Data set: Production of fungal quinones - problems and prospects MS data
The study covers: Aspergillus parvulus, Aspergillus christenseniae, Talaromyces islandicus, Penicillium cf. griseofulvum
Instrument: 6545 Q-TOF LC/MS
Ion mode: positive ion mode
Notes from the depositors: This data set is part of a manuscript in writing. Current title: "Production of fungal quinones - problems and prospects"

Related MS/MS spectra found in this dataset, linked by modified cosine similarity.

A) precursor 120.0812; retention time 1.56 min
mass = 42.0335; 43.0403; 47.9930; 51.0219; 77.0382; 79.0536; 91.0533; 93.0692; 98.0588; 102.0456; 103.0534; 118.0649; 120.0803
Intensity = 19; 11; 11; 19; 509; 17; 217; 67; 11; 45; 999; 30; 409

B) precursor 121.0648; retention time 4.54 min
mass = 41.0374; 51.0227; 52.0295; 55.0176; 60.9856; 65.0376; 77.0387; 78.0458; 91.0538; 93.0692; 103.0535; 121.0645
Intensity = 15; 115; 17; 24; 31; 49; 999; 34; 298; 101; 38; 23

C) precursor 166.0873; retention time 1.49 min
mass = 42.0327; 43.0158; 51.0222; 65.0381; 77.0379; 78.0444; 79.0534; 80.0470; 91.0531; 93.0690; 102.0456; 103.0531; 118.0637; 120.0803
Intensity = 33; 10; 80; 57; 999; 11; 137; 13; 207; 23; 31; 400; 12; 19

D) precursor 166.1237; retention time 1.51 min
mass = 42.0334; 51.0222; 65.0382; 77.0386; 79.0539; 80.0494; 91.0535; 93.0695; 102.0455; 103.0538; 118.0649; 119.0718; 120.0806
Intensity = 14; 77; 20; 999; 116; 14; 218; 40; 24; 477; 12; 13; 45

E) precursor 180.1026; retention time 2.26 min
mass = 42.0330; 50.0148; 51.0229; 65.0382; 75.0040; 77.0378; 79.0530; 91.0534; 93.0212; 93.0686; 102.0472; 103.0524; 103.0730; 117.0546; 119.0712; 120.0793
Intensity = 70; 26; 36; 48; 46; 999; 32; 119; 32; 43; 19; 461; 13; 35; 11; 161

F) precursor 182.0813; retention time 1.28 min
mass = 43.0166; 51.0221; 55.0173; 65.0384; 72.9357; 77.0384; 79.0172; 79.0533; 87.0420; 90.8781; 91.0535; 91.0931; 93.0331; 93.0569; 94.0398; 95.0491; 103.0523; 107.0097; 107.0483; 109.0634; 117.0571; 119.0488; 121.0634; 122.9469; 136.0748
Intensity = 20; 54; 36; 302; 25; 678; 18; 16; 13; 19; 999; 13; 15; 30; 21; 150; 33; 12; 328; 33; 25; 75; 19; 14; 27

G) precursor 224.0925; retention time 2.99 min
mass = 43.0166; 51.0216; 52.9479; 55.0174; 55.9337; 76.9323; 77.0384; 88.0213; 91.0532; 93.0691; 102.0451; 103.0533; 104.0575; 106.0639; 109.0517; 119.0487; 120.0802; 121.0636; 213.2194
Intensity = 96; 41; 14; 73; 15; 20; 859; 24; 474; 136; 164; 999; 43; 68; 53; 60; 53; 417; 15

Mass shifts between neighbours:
E vs C: delta m/z 14.0153, +CH2
C vs A: delta m/z 46.0061, +CH2O2
C vs B: delta m/z 45.0224, +CH3NO
G vs C: delta m/z 58.0052, +C2H2O2
F vs C: delta m/z 15.9941, +O
E vs D: delta m/z 13.9788, +O -H2

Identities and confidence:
C: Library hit: Phenylalanine; C9H11NO2; [M+H]+; NC(Cc1ccccc1)C(=O)O.
E: Likely formula C10H13NO2 ([M+H]+, ion C10H14NO2+).
A: The ion is C8H10N+.
B: The ion is C8H9O+.
G: The ion is C11H14NO4+. (p = 1.00)
F: The ion is C9H12NO3+. (p = 1.00)
D: The ion is C10H16NO+.
